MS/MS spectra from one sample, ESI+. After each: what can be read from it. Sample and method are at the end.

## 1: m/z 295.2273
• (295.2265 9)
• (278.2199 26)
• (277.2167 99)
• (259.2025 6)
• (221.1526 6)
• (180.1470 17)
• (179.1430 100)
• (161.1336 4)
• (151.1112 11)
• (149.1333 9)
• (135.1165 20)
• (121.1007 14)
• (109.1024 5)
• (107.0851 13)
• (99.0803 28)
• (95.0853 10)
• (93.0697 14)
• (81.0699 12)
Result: FA 18:3;O, C18H30O3, [M+H]+ (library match). RT = 5.8 min.
Fragment ions: m/z 295.2265 precursor | m/z 277.2167 C18H29O2+ (loss of H2O) | m/z 221.1526 C14H21O2+ (loss of C4H10O) | m/z 179.1430 C12H19O+ | m/z 151.1112 C10H15O+ | m/z 135.1165 C10H15+ | m/z 121.1007 C9H13+ | m/z 107.0851 C8H11+ | m/z 99.0803 C6H11O+ | m/z 95.0853 C7H11+ | m/z 93.0697 C7H9+ | m/z 81.0699 C6H9+

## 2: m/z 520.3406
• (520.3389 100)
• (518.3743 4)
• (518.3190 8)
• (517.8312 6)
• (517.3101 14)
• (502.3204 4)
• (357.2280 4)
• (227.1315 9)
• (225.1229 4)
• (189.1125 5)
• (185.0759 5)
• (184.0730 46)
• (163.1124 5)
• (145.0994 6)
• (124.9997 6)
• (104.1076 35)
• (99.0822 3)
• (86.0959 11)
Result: Lipid: LPC 18:2 (C26H50NO7P, [M+H]+). RT = 5.8 min.
Fragment ions: m/z 520.3389 precursor | m/z 189.1125 C9H17O4+ | m/z 184.0730 C5H15NO4P+ | m/z 124.9997 C2H6O4P+ | m/z 104.1076 C5H14NO+ | m/z 86.0959 C5H12N+

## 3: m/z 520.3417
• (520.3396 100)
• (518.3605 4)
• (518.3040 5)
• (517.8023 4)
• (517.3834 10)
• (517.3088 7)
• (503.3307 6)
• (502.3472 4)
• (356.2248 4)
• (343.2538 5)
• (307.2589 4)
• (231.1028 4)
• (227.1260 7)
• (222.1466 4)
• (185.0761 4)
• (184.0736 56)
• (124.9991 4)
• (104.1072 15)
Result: lysophosphatidylcholine; LPC 18:2; C26H50NO7P; [M+H]+. RT = 5.8 min.
Fragment ions: m/z 520.3396 precursor | m/z 184.0736 C5H15NO4P+ | m/z 124.9991 C2H6O4P+ | m/z 104.1072 C5H14NO+

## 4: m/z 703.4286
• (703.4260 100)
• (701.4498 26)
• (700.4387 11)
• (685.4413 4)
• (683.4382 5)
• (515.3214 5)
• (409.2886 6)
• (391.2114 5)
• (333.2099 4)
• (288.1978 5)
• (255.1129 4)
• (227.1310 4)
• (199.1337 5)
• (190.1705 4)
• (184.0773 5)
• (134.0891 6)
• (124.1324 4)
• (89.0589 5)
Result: No confident match or formula. RT = 6.0 min

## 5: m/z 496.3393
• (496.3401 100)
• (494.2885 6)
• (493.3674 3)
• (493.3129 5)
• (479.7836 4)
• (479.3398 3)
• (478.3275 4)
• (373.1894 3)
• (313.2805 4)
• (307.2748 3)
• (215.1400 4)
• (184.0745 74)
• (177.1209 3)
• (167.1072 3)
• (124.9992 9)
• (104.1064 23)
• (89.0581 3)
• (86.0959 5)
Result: Composition C24H51NO7P+; not identified further. Likely class: Glycerophospholipids. Confidence 1.00. RT = 6.1 min.
Fragment ions: m/z 496.3401 precursor | m/z 478.3275 C24H49NO6P+ (loss of H2O) | m/z 184.0745 C12H10NO+ | m/z 167.1072 C10H15O2+ | m/z 124.9992 C2H6O4P+ | m/z 104.1064 C5H14NO+ | m/z 86.0959 C5H12N+

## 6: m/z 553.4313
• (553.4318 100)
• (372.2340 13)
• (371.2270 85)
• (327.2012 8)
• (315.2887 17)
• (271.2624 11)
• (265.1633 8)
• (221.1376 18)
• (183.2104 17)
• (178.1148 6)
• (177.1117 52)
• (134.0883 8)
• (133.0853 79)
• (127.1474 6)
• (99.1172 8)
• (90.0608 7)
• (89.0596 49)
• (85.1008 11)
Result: Likely formula C29H60O9 ([M+H]+, ion C29H61O9+). Likely class: Organooxygen compounds. Confidence 0.98. RT = 6.5 min.
Fragment ions: m/z 553.4318 precursor | m/z 371.2270 C16H35O9+ | m/z 327.2012 C14H31O8+ | m/z 315.2887 C19H39O3+ | m/z 271.2624 C17H35O2+ | m/z 265.1633 C12H25O6+ | m/z 221.1376 C10H21O5+ | m/z 183.2104 C13H27+ | m/z 177.1117 C8H17O4+ | m/z 133.0853 C6H13O3+ | m/z 127.1474 C9H19+ | m/z 99.1172 C7H15+ | m/z 89.0596 C4H9O2+ | m/z 85.1008 C6H13+
Candidates for C29H60O9 [M+H]+, with the chance of each: CCCCCCCCCCCCCOCCOCCOCCOCCOCCOCCOCCOCCO (0.36) | CC(C)CCCCCCCCCCOCCOCCOCCOCCOCCOCCOCCOCCO (0.05) | other (0.59)

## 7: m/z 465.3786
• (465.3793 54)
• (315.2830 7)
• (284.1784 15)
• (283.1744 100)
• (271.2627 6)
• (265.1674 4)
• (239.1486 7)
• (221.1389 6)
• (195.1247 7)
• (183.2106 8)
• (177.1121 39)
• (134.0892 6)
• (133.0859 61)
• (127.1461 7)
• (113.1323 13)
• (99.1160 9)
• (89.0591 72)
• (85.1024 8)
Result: Likely formula C25H52O7 ([M+H]+, ion C25H53O7+). Confidence 0.99. RT = 6.5 min.
Fragment ions: m/z 465.3793 precursor | m/z 283.1744 C12H27O7+ | m/z 271.2627 C17H35O2+ | m/z 239.1486 C10H23O6+ | m/z 183.2106 C13H27+ | m/z 113.1323 C8H17+ | m/z 99.1160 C7H15+
Candidates for C25H52O7 [M+H]+, with the chance of each: CCCCCCCCCCCCCOCCOCCOCCOCCOCCOCCO (0.34) | CC(C)CCCCCCCCCCOCCOCCOCCOCCOCCOCCO (0.13) | other (0.53)

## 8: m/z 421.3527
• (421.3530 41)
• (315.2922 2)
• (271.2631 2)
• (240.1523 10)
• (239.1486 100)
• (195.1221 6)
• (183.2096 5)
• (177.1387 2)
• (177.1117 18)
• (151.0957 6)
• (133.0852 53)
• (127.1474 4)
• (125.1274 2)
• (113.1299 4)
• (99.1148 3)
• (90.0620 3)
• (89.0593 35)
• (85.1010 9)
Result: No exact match. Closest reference: Laureth-5, CCCCCCCCCCCCOCCOCCOCCOCCOCCO ([M+H]+ 407.3367), shifted by +14.0157 (+CH2). (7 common, 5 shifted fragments) Ion C23H49O6+, neutral C23H48O6. Reads as one more CH2 (methylated form or homolog). The link is tentative. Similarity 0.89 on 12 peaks. RT = 6.5 min.
Fragment ions: m/z 421.3530 precursor | m/z 239.1486 C10H23O6+ | m/z 195.1221 C8H19O5+ | m/z 183.2096 C13H27+ | m/z 151.0957 C6H15O4+ | m/z 127.1474 C9H19+ | m/z 85.1010 C6H13+

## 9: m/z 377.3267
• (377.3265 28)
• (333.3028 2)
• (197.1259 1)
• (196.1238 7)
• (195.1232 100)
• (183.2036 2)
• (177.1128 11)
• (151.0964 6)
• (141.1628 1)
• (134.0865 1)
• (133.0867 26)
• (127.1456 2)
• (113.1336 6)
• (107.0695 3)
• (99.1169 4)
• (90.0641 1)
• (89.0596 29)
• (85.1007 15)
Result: Likely formula C21H44O5 ([M+H]+, ion C21H45O5+). Confidence 0.98. RT = 6.5 min.
Fragment ions: m/z 377.3265 precursor | m/z 195.1232 C8H19O5+ | m/z 151.0964 C6H15O4+ | m/z 85.1007 C6H13+
Candidates for C21H44O5 [M+H]+, with the chance of each: 2-[2-[2-(2-tridecoxyethoxy)ethoxy]ethoxy]ethanol, CCCCCCCCCCCCCOCCOCCOCCOCCO (0.43) | 2-[2-[2-[2-(11-methyldodecoxy)ethoxy]ethoxy]ethoxy]ethanol, CC(C)CCCCCCCCCCOCCOCCOCCOCCO (0.05) | other (0.52)

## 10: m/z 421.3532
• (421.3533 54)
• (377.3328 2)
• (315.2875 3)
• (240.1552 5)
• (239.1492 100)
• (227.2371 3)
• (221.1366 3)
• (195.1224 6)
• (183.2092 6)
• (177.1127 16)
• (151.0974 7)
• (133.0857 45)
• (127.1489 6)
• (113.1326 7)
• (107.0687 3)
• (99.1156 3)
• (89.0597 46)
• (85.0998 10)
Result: Likely formula C23H48O6 ([M+H]+, ion C23H49O6+). Likely class: Organooxygen compounds. Confidence 0.97. RT = 6.5 min.
Fragment ions: m/z 421.3533 precursor | m/z 239.1492 C10H23O6+ | m/z 195.1224 C8H19O5+ | m/z 113.1326 C8H17+
Candidates for C23H48O6 [M+H]+, with the chance of each: 2-[2-[2-[2-(2-tridecoxyethoxy)ethoxy]ethoxy]ethoxy]ethanol, CCCCCCCCCCCCCOCCOCCOCCOCCOCCO (0.46) | CC(C)CC(C)CC(C)CC(C)COCCOCCOCCOCCOCCO (0.04) | CC(C)CC(C)CCCC(C)CCOCCOCCOCCOCCOCCO (0.03) | other (0.47)

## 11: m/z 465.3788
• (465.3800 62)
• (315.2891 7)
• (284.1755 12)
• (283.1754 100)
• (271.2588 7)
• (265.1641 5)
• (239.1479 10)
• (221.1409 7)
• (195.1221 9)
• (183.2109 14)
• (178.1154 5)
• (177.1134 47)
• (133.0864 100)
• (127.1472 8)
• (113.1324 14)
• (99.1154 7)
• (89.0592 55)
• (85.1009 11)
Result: Likely formula C25H52O7 ([M+H]+, ion C25H53O7+). Confidence 0.99. RT = 6.5 min.
Fragment ions: m/z 465.3800 precursor | m/z 315.2891 C19H39O3+ | m/z 283.1754 C12H27O7+ | m/z 265.1641 C12H25O6+ | m/z 239.1479 C10H23O6+ | m/z 195.1221 C8H19O5+ | m/z 183.2109 C13H27+ | m/z 127.1472 C9H19+ | m/z 113.1324 C8H17+ | m/z 85.1009 C6H13+
Candidates for C25H52O7 [M+H]+, with the chance of each: CCCCCCCCCCCCCOCCOCCOCCOCCOCCOCCO (0.34) | CC(C)CCCCCCCCCCOCCOCCOCCOCCOCCOCCO (0.13) | other (0.53)

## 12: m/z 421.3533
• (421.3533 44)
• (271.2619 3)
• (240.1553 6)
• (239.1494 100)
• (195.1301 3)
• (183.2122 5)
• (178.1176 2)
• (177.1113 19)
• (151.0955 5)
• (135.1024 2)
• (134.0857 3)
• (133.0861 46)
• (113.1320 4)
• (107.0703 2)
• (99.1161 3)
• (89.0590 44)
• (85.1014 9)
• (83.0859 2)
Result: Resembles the [M+H]+ spectrum of Laureth-5 (CCCCCCCCCCCCOCCOCCOCCOCCOCCO, m/z 407.3367); the precursor differs by +CH2. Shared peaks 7, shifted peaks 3. Formula C23H48O6, [M+H]+. Likely change: one more CH2 (methylated form or homolog). The link is tentative. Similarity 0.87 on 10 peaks. RT = 6.6 min.
Fragment ions: m/z 421.3533 precursor | m/z 239.1494 C10H23O6+ | m/z 151.0955 C6H15O4+ | m/z 113.1320 C8H17+ | m/z 99.1161 C7H15+ | m/z 85.1014 C6H13+

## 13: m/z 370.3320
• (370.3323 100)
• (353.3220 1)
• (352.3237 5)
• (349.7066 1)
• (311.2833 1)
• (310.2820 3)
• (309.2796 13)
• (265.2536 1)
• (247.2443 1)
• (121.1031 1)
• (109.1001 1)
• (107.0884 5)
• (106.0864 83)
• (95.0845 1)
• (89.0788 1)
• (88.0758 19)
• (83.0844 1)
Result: Lipid FA 18:1 amide of diethanolamine (C22H43NO3, [M+H]+); chains and positions are not fixed. Confidence 0.91. RT = 6.6 min.
Fragment ions: m/z 370.3323 precursor | m/z 309.2796 C20H37O2+ (loss of C2H7NO) | m/z 106.0864 C4H12NO2+ | m/z 88.0758 C4H10NO+

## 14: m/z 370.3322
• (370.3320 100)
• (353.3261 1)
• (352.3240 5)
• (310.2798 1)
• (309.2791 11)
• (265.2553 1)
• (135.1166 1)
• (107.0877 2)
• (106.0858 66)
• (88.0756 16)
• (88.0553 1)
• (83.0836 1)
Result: C22H43NO3, [M+H]+: FA 18:1 amide of diethanolamine or an isomer (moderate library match). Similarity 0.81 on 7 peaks. RT = 6.6 min.
Fragment ions: m/z 370.3320 precursor | m/z 309.2791 C20H37O2+ (loss of C2H7NO) | m/z 106.0858 C4H12NO2+ | m/z 88.0756 C4H10NO+

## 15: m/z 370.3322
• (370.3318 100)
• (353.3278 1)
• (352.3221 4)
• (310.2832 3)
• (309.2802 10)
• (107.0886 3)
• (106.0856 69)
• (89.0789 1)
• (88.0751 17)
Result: C22H43NO3, [M+H]+: FA 18:1 amide of diethanolamine or an isomer (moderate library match). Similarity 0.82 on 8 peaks. RT = 6.6 min.
Fragment ions: m/z 370.3318 precursor | m/z 106.0856 C4H12NO2+ | m/z 88.0751 C4H10NO+

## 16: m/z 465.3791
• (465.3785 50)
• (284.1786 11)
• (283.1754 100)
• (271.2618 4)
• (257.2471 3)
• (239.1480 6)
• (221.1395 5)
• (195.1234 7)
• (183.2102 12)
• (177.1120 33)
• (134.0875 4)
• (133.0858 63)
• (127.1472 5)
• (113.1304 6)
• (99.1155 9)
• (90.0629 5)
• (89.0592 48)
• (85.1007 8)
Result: Likely formula C25H52O7 ([M+H]+, ion C25H53O7+). Confidence 0.99. RT = 6.6 min.
Fragment ions: m/z 465.3785 precursor | m/z 283.1754 C12H27O7+ | m/z 271.2618 C17H35O2+ | m/z 239.1480 C10H23O6+ | m/z 183.2102 C13H27+ | m/z 127.1472 C9H19+ | m/z 85.1007 C6H13+
Candidates for C25H52O7 [M+H]+, with the chance of each: CCCCCCCCCCCCCOCCOCCOCCOCCOCCOCCO (0.34) | CC(C)CCCCCCCCCCOCCOCCOCCOCCOCCOCCO (0.13) | other (0.53)

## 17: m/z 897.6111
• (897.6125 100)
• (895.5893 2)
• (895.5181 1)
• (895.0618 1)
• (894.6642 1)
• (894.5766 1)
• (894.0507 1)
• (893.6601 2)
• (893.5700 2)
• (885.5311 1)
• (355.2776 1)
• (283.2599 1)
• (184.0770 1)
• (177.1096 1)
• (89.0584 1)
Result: No annotation. RT = 6.7 min

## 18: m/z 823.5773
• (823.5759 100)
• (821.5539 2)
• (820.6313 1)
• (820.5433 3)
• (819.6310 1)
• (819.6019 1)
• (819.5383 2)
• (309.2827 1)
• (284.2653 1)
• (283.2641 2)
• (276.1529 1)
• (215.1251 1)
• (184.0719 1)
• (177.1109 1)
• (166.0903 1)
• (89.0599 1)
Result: No annotation. RT = 7.0 min

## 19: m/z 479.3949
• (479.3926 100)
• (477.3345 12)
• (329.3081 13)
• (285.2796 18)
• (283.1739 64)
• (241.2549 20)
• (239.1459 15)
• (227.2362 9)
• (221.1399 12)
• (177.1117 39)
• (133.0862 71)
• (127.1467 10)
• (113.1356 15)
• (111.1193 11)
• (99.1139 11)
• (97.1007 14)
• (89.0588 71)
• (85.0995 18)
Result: Likely formula C26H54O7 ([M+H]+, ion C26H55O7+). Likely class: Organooxygen compounds. Confidence 0.95. RT = 7.1 min.
Fragment ions: m/z 479.3926 precursor | m/z 283.1739 C12H27O7+ | m/z 227.2362 C15H31O+ | m/z 97.1007 C7H13+
Candidates for C26H54O7 [M+H]+, with the chance of each: 3,6,9,12,15,18-Hexaoxadotriacontan-1-ol, CCCCCCCCCCCCCCOCCOCCOCCOCCOCCOCCO (0.47) | other (0.53)

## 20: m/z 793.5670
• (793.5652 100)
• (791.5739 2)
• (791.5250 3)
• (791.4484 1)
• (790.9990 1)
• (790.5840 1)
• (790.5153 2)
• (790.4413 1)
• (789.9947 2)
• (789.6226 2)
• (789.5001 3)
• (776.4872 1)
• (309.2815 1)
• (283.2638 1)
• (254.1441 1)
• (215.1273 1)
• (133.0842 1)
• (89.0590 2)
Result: No confident match or formula. RT = 7.2 min

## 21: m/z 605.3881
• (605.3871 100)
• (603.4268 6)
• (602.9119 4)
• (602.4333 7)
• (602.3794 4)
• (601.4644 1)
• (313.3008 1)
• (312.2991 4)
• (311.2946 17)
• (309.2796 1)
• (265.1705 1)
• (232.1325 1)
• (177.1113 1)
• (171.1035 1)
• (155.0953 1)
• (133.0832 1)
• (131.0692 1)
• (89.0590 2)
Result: No confident match or formula. RT = 7.7 min

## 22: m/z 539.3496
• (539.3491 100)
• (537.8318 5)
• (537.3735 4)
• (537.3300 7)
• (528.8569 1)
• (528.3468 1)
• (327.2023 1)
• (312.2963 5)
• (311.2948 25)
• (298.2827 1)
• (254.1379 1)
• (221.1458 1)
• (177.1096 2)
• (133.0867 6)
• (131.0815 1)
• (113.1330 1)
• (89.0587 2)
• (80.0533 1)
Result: No confident match or formula. RT = 7.7 min

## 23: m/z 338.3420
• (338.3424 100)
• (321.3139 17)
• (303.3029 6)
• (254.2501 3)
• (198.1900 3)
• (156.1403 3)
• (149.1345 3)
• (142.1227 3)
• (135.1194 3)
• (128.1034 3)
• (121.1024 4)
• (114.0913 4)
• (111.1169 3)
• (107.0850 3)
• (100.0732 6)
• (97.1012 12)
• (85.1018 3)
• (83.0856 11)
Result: Likely formula C22H43NO ([M+H]+, ion C22H44NO+). Likely class: Fatty Acyls. Confidence 0.95. RT = 8.2 min.
Fragment ions: m/z 338.3424 precursor | m/z 321.3139 C22H41O+ (loss of NH3) | m/z 303.3029 C22H39+ (loss of H2O + NH3) | m/z 142.1227 C8H16NO+ | m/z 114.0913 C6H12NO+ | m/z 111.1169 C8H15+ | m/z 107.0850 C8H11+ | m/z 97.1012 C7H13+ | m/z 85.1018 C6H13+ | m/z 83.0856 C6H11+

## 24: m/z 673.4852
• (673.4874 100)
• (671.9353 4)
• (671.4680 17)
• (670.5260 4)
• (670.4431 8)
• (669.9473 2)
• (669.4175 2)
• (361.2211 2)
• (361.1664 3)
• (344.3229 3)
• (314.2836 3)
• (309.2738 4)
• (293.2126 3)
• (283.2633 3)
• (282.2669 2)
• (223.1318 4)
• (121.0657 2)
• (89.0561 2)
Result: Unknown. RT = 8.2 min

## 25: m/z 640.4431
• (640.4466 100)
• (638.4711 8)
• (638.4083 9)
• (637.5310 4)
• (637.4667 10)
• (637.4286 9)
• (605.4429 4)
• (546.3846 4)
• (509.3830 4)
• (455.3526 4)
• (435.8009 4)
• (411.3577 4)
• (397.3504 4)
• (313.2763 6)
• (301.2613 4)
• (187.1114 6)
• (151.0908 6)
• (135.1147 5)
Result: Unknown. RT = 8.5 min

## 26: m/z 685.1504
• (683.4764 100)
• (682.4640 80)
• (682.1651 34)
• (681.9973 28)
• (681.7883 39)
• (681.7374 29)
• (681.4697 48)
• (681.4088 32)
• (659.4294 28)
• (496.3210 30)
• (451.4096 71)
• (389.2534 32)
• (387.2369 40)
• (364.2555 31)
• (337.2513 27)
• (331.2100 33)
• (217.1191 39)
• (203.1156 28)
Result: No confident match or formula. RT = 9.7 min

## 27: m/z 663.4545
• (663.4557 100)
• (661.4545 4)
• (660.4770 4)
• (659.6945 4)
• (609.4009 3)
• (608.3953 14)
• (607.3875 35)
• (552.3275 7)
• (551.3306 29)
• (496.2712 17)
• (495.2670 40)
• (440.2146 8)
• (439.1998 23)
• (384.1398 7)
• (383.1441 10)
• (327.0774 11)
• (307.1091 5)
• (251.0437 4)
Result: Level 2: Tris(2,4-di-tert-butylphenyl)phosphate | C42H63O4P | [M+H]+ | CC(C)(C)c1ccc(OP(=O)(Oc2ccc(C(C)(C)C)cc2C(C)(C)C)Oc2ccc(C(C)(C)C)cc2C(C)(C)C)c(C(C)(C)C)c1. (Organic acids and derivatives > Organic phosphoric acids and derivatives). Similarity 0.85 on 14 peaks. RT = 10.0 min.
Fragment ions: m/z 663.4557 precursor | m/z 608.3953 C38H57O4P+• | m/z 607.3875 C38H56O4P+ (loss of C4H8) | m/z 495.2670 C30H40O4P+ | m/z 327.0774 C18H16O4P+
